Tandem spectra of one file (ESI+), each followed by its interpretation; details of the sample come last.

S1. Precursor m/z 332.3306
strong (>30%): 119.085 [C9H11+] 332.331 [C23H42N+ (precursor)]
medium (5-30%): 120.088 212.237 [C14H30N+ (C9H12 lost)] 213.240
weak (<5%): 193.012 214.252 [C14H32N+ (C9H10 lost)]
Call: The ion is C23H42N+. Confidence 1.00. Elutes at 554 s.

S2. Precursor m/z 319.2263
strong (>30%): 319.226 [C20H31O3+ (precursor)]
medium (5-30%): 191.142 [C13H19O+ (C7H12O2 lost)] 255.210 [C19H27+ (CH2O2 + H2O lost)] 273.220 [C19H29O+ (CH2O2 lost)] 301.215 [C20H29O2+ (H2O lost)]
weak (<5%): 95.085 [C7H11+] 109.101 [C8H13+] 121.101 [C9H13+ (C11H18O3 lost)] 123.116 [C9H15+ (C11H16O3 lost)] 125.132 [C9H17+ (C11H14O3 lost)] 133.101 [C10H13+ (C10H18O3 lost)] 135.116 [C10H15+ (C10H16O3 lost)] 137.132 [C10H17+ (C10H14O3 lost)] 139.075 [C8H11O2+ (C12H20O lost)] 147.116 [C11H15+ (C9H16O3 lost)] 149.096 [C10H13O+ (C10H18O2 lost)] 149.132 [C11H17+ (C9H14O3 lost)] 151.111 [C10H15O+ (C10H16O2 lost)] 163.111 [C11H15O+ (C9H16O2 lost)] 163.148 [C12H19+ (C8H12O3 lost)] 165.127 [C11H17O+ (C9H14O2 lost)] 173.132 [C13H17+ (C7H14O3 lost)] 193.122 [C12H17O2+ (C8H14O lost)] 195.101 [C11H15O3+ (C9H16 lost)] 199.148 [C15H19+ (C5H12O3 lost)] 203.142 [C14H19O+ (C6H12O2 lost)] 217.121 [C14H17O2+ (C6H14O lost)] 217.158 [C15H21O+ (C5H10O2 lost)] 245.152 [C16H21O2+ (C4H10O lost)] 245.226 [C18H29+ (C2H2O3 lost)] 259.169 [C17H23O2+ (C3H8O lost)] 259.204 [C18H27O+ (C2H4O2 lost)] 283.205 [C20H27O+ (2 H2O lost)] 287.165 287.197 301.181
Call: Likely formula C20H30O3 ([M+H]+, ion C20H31O3+). Likely class: Prenol lipids. Confidence 0.94. Elutes at 566 s.

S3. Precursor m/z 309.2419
strong (>30%): 95.085 [C7H11+] 231.210 [C17H27+ (C2H6O3 lost)] 259.204 [C18H27O+ (CH6O2 lost)] 277.215 [C18H29O2+ (CH4O lost)]
medium (5-30%): 69.069 [C5H9+] 81.069 [C6H9+] 83.085 [C6H11+] 93.069 [C7H9+] 97.101 [C7H13+] 107.085 [C8H11+] 109.100 [C8H13+] 119.085 [C9H11+ (C10H22O3 lost)] 121.101 [C9H13+ (C10H20O3 lost)] 123.080 [C8H11O+ (C11H22O2 lost)] 123.116 [C9H15+ (C10H18O3 lost)] 125.096 [C8H13O+ (C11H20O2 lost)] 133.101 [C10H13+ (C9H20O3 lost)] 135.116 [C10H15+ (C9H18O3 lost)] 137.095 [C9H13O+ (C10H20O2 lost)] 137.132 [C10H17+ (C9H16O3 lost)] 139.111 [C9H15O+ (C10H18O2 lost)] 147.116 [C11H15+ (C8H18O3 lost)] 149.132 [C11H17+ (C8H16O3 lost)] 151.111 [C10H15O+ (C9H18O2 lost)] 153.127 [C10H17O+ (C9H16O2 lost)] 161.132 [C12H17+ (C7H16O3 lost)] 163.148 [C12H19+ (C7H14O3 lost)] 165.127 [C11H17O+ (C8H16O2 lost)] 175.148 [C13H19+ (C6H14O3 lost)] 179.143 [C12H19O+ (C7H14O2 lost)] 241.193 249.165 249.220 [C17H29O+ (C2H4O2 lost)] 281.187 291.168 291.230 [C19H31O2+ (H2O lost)]
Call: Likely formula C19H32O3 ([M+H]+, ion C19H33O3+). Confidence 0.84. Elutes at 628 s.

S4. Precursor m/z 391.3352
strong (>30%): 83.085 [C6H11+] 391.334 [C29H43+ (precursor)]
medium (5-30%): 57.069 [C4H9+] 69.069 [C5H9+] 71.085 [C5H11+] 81.069 [C6H9+] 85.101 [C6H13+] 89.059 95.085 [C7H11+] 97.100 [C7H13+] 107.085 [C8H11+] 109.101 [C8H13+] 121.101 [C9H13+] 123.116 [C9H15+] 135.116 [C10H15+] 137.132 [C10H17+] 147.116 [C11H15+] 149.132 [C11H17+] 157.100 [C12H13+] 183.116 [C14H15+] 185.132 [C14H17+] 197.131 [C15H17+ (C14H26 lost)] 199.147 [C15H19+ (C14H24 lost)] 211.147 [C16H19+ (C13H24 lost)] 213.162 [C16H21+ (C13H22 lost)] 225.163 [C17H21+ (C12H22 lost)] 237.164 [C18H21+ (C11H22 lost)] 251.178 [C19H23+ (C10H20 lost)] 252.186 [C19H24+•] 253.194 [C19H25+ (C10H18 lost)] 283.241 [C21H31+ (C8H12 lost)] 293.225 [C22H29+ (C7H14 lost)] 307.241 [C23H31+ (C6H12 lost)] 359.255
weak (<5%): 145.101 [C11H13+] 163.147 [C12H19+]
Call: The ion is C29H43+. Confidence 0.99. Elutes at 627 s.
Possible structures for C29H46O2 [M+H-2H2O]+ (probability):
CCC(C=CC(C)C1CC=C2C3=C(CCC21C)C1(C)CCC(O)CC1(O)CC3)C(C)C: 0.10
other: 0.90

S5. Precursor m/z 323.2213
strong (>30%): 263.200 [C17H27O2+ (C2H4O2 lost)] 291.195 [C18H27O3+ (CH4O lost)]
medium (5-30%): 95.085 [C7H11+] 107.085 [C8H11+] 109.101 [C8H13+] 113.096 [C7H13O+] 125.096 [C8H13O+ (C11H18O3 lost)] 135.080 [C9H11O+ (C10H20O3 lost)] 151.111 [C10H15O+ (C9H16O3 lost)] 153.091 [C9H13O2+ (C10H18O2 lost)] 165.090 [C10H13O2+ (C9H18O2 lost)] 171.101 [C9H15O3+ (C10H16O lost)] 179.106 [C11H15O2+ (C8H16O2 lost)] 181.122 [C11H17O2+ (C8H14O2 lost)] 193.122 [C12H17O2+ (C7H14O2 lost)] 245.189 [C17H25O+ (C2H6O3 lost)] 273.184 [C18H25O2+ (CH6O2 lost)] 291.228 305.188
weak (<5%): 97.101 111.044 [C6H7O2+] 121.100 123.117 133.101 137.096 [C9H13O+ (C10H18O3 lost)] 147.116 155.107 [C9H15O2+ (C10H16O2 lost)] 177.126 249.184 287.997
Call: The ion is C19H31O4+. Confidence 1.00. Elutes at 603 s.

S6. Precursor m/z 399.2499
strong (>30%): 199.072 [C6H16O5P+]
medium (5-30%): 55.054 57.069 [C4H9+] 83.085 [C6H11+] 98.983 [H4O4P+] 101.095 [C6H13O+] 124.999 [C2H6O4P+] 143.010 [C2H8O5P+] 200.076 299.160 [C12H28O6P+ (C6H12O lost)]
weak (<5%): 243.098 [C8H20O6P+ (C10H20O lost)]
Call: Tri(butoxyethyl)phosphate, C18H39O7P, [M+H]+, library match (level 2). SMILES CCCCOCCOP(=O)(OCCOCCCC)OCCOCCCC. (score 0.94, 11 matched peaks). Elutes at 574 s.

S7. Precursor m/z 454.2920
strong (>30%): 313.272 [C19H37O3+ (C2H8NO4P lost)]
medium (5-30%): 95.085 [C7H11+] 115.074 [C6H11O2+] 121.100 [C9H13+] 282.278 [C18H36NO+ (C3H9O6P lost)] 422.235 436.246 436.294
weak (<5%): 62.060 [C2H8NO+] 87.043 [C4H7O2+] 103.038 107.085 [C8H11+] 109.100 [C8H13+] 111.080 [C7H11O+] 119.084 [C9H11+] 123.116 [C9H15+] 130.048 133.100 [C10H13+] 135.116 [C10H15+] 145.086 147.116 [C11H15+] 155.010 [C3H8O5P+] 161.096 215.177 227.177 235.072 [C9H16O5P+] 247.169 380.260 436.202
Call: [M+H]+ of LPE 16:0, C21H44NO7P (rule-based lipid annotation). Elutes at 556 s.

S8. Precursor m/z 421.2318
strong (>30%): 146.981 [C2H5NaO4P+] 321.142 [C12H27NaO6P+ (C6H12O lost)] 421.231 [C18H39NaO7P+ (precursor)]
medium (5-30%): 203.043 [C6H13NaO4P+] 221.054 [C6H15NaO5P+] 322.146 417.138
weak (<5%): 397.111
Call: Likely formula C18H39O7P ([M+Na]+, ion C18H39NaO7P+). Confidence 0.99. Elutes at 575 s.
Possible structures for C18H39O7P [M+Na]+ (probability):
Tri(butoxyethyl)phosphate, CCCCOCCOP(=O)(OCCOCCCC)OCCOCCCC: 0.17
other: 0.83

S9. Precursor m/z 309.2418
strong (>30%): 277.215 [C18H29O2+ (CH4O lost)]
medium (5-30%): 81.069 [C6H9+] 83.085 [C6H11+] 93.069 [C7H9+] 95.085 [C7H11+] 97.101 [C7H13+] 107.085 [C8H11+] 109.101 [C8H13+] 111.080 [C7H11O+ (C12H22O2 lost)] 119.085 [C9H11+ (C10H22O3 lost)] 121.101 [C9H13+ (C10H20O3 lost)] 123.116 [C9H15+ (C10H18O3 lost)] 133.101 [C10H13+ (C9H20O3 lost)] 135.116 [C10H15+ (C9H18O3 lost)] 137.095 [C9H13O+ (C10H20O2 lost)] 139.111 [C9H15O+ (C10H18O2 lost)] 147.116 [C11H15+ (C8H18O3 lost)] 149.132 [C11H17+ (C8H16O3 lost)] 151.111 [C10H15O+ (C9H18O2 lost)] 161.132 [C12H17+ (C7H16O3 lost)] 163.111 [C11H15O+ (C8H18O2 lost)] 163.147 [C12H19+ (C7H14O3 lost)] 165.127 [C11H17O+ (C8H16O2 lost)] 175.147 [C13H19+ (C6H14O3 lost)] 179.142 [C12H19O+ (C7H14O2 lost)] 193.121 [C12H17O2+ (C7H16O lost)] 207.101 231.210 [C17H27+ (C2H6O3 lost)] 241.195 [C18H25+ (CH8O3 lost)] 249.219 [C17H29O+ (C2H4O2 lost)] 259.205 [C18H27O+ (CH6O2 lost)] 277.179 281.188 291.173 291.233 309.244 [C19H33O3+ (precursor)]
Call: The ion is C19H33O3+. Confidence 1.00. Elutes at 580 s.

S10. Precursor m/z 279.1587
strong (>30%): 81.069 [C6H9+ (C10H14O4 lost)] 95.085 [C7H11+ (C9H12O4 lost)] 109.100 [C8H13+ (C8H10O4 lost)] 121.100 [C9H13+ (C7H10O4 lost)] 123.116 [C9H15+ (C7H8O4 lost)] 133.101 [C10H13+ (C6H10O4 lost)] 135.116 [C10H15+ (C6H8O4 lost)] 137.132 [C10H17+ (C6H6O4 lost)] 149.022 [C8H5O3+ (C8H18O lost)] 149.131 [C11H17+ (C5H6O4 lost)] 205.194 219.173 247.168 251.142 261.183 261.220
medium (5-30%): 107.085 [C8H11+ (C8H12O4 lost)] 147.116 [C11H15+ (C5H8O4 lost)] 149.095 [C10H13O+ (C6H10O3 lost)] 161.132 [C12H17+ (C4H6O4 lost)] 163.111 [C11H15O+ (C5H8O3 lost)] 163.147 [C12H19+ (C4H4O4 lost)] 173.131 [C13H17+ (C3H6O4 lost)] 177.126 [C12H17O+ (C4H6O3 lost)] 187.148 [C14H19+ (C2H4O4 lost)] 195.136 [C12H19O2+ (C4H4O2 lost)] 201.163 [C15H21+ (CH2O4 lost)] 205.157 [C14H21O+ (C2H2O3 lost)] 209.154 219.117 219.209 223.112 237.127 243.208 247.203 261.163
Call: Likely formula C16H22O4 ([M+H]+, ion C16H23O4+). Confidence 0.94. Elutes at 583 s.

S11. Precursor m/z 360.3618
strong (>30%): 360.361 [C25H46N+ (precursor)]
medium (5-30%): 91.054 [C7H7+] 268.299 [C18H38N+ (C7H8 lost)]
weak (<5%): 92.057 119.085 [C9H11+] 269.302
Call: [M]+ of C25H46N: Cetalkonium, CCCCCCCCCCCCCCCC[N+](C)(C)Cc1ccccc1, or an isomer much like it. Confidence 0.97. Elutes at 579 s.
Possible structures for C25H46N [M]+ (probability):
Cetalkonium, CCCCCCCCCCCCCCCC[N+](C)(C)Cc1ccccc1: 0.97
other: 0.03

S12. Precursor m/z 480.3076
strong (>30%): 339.288 [C21H39O3+ (C2H8NO4P lost)]
medium (5-30%): 62.060 [C2H8NO+] 308.293 [C20H38NO+ (C3H9O6P lost)] 480.306 [C23H47NO7P+ (precursor)]
weak (<5%): 155.010
Call: lysophosphatidylethanolamine; LPE 18:1; C23H46NO7P; [M+H]+. Elutes at 565 s.

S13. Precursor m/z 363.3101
strong (>30%): 89.059 133.085
medium (5-30%): 57.069 [C4H9+] 71.085 [C5H11+] 85.101 [C6H13+] 107.070 [C4H11O3+] 151.096 [C6H15O4+] 177.112 195.122 [C8H19O5+ (C12H24 lost)]
weak (<5%): 90.062 97.101 [C7H13+] 130.086 134.088
Call: Formula C20H42O5, ion [M+H]+. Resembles 3,6,9,12-Tetraoxatetracosan-1-ol (CCCCCCCCCCCCOCCOCCOCCOCCO) but not peak for peak; possibly an isomer. Branching and double-bond position are not determined by this spectrum. Elutes at 609 s.

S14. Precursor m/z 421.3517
strong (>30%): 59.049 [C3H7O+] 71.085 [C5H11+] 117.090 [C6H13O2+]
medium (5-30%): 57.069 [C4H9+] 89.059 97.101 [C7H13+] 113.132 [C8H17+] 133.085
weak (<5%): 57.033 69.069 [C5H9+] 83.085 [C6H11+] 85.101 [C6H13+] 101.095 111.116 227.199 [C14H27O2+ (C9H22O4 lost)] 403.260
Call: Likely formula C23H48O6 ([M+H]+, ion C23H49O6+). Confidence 0.98. Elutes at 622 s.
Possible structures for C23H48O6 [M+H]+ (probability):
CCCCCCCCOCC(C)OCC(C)OCC(C)OCC(C)OCC(C)O (in silico): 0.08
CCCCCCCCOC(C)COC(C)COC(C)COC(C)COC(C)CO: 0.06
CCCCC(CC)COCC(C)OCC(C)OCC(C)OCC(C)OCC(C)O (in silico): 0.06
CCCCC(CC)COC(C)COC(C)COC(C)COC(C)COC(C)CO: 0.03
other: 0.77

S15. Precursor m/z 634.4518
strong (>30%): 89.059 [C4H9O2+] 133.085 [C6H13O3+] 247.205 [C17H27O+] 291.231 [C19H31O2+] 634.453 [C33H64NO10+ (precursor)]
medium (5-30%): 57.981 71.086 [C5H11+] 72.091 85.101 [C6H13+] 87.044 [C4H7O2+] 107.070 [C4H11O3+] 112.048 121.064 [C8H9O+] 147.080 [C10H11O+] 149.096 [C10H13O+] 162.936 165.090 [C10H13O2+] 177.111 [C8H17O4+] 209.117 213.040 219.898 273.222 316.154 453.488 498.784 517.373 553.773 561.245 588.380
Call: Formula C33H60O10, ion [M+NH4]+. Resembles Nonoxynol-9 (C(C)CCCCCCCc1ccc(OCCOCCOCCOCCOCCOCCOCCOCCOCCO)cc1) but not peak for peak; possibly an isomer. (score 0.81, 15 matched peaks). Elutes at 592 s.

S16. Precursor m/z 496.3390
strong (>30%): 104.106 [C5H14NO+] 184.072 [C5H15NO4P+]
weak (<5%): 86.096 313.272 478.323
Call: Lipid: LPC 16:0 (C24H50NO7P, [M+H]+). Elutes at 558 s.

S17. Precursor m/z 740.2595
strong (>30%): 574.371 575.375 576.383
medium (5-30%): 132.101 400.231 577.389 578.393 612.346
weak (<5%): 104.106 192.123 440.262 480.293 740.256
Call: Unassigned. Elutes at 558 s.

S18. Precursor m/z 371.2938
strong (>30%): 371.294 [C25H39O2+ (precursor)]
medium (5-30%): 109.101 [C8H13+] 135.116 [C10H15+] 147.116 [C11H15+] 149.132 [C11H17+] 161.132 [C12H17+] 175.148 [C13H19+ (C12H20O2 lost)] 201.163 [C15H21+ (C10H18O2 lost)] 215.179 [C16H23+ (C9H16O2 lost)] 235.169 [C15H23O2+ (C10H16 lost)] 243.210 [C18H27+ (C7H12O2 lost)] 249.184 [C16H25O2+ (C9H14 lost)] 261.184 [C17H25O2+ (C8H14 lost)] 275.200 [C18H27O2+ (C7H12 lost)] 339.267 [C24H35O+ (CH4O lost)]
weak (<5%): 81.069 [C6H9+] 95.085 [C7H11+] 115.075 [C6H11O2+] 121.101 [C9H13+] 133.101 [C10H13+] 163.148 [C12H19+] 187.148 [C14H19+ (C11H20O2 lost)] 189.163 [C14H21+ (C11H18O2 lost)] 203.179 [C15H23+ (C10H16O2 lost)] 209.153 [C13H21O2+ (C12H18 lost)] 211.147 [C16H19+ (C9H20O2 lost)] 216.182 223.168 [C14H23O2+ (C11H16 lost)] 229.158 [C16H21O+ (C9H18O lost)] 229.194 [C17H25+ (C8H14O2 lost)] 262.188 263.200 [C17H27O2+ (C8H12 lost)] 276.203 289.215 [C19H29O2+ (C6H10 lost)] 321.256 [C24H33+ (CH6O2 lost)] 340.270
Call: The ion is C25H39O2+. Confidence 1.00. Elutes at 590 s.

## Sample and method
Source given for the study: environmental samples
Instrument: LTQ Orbitrap Elite
Run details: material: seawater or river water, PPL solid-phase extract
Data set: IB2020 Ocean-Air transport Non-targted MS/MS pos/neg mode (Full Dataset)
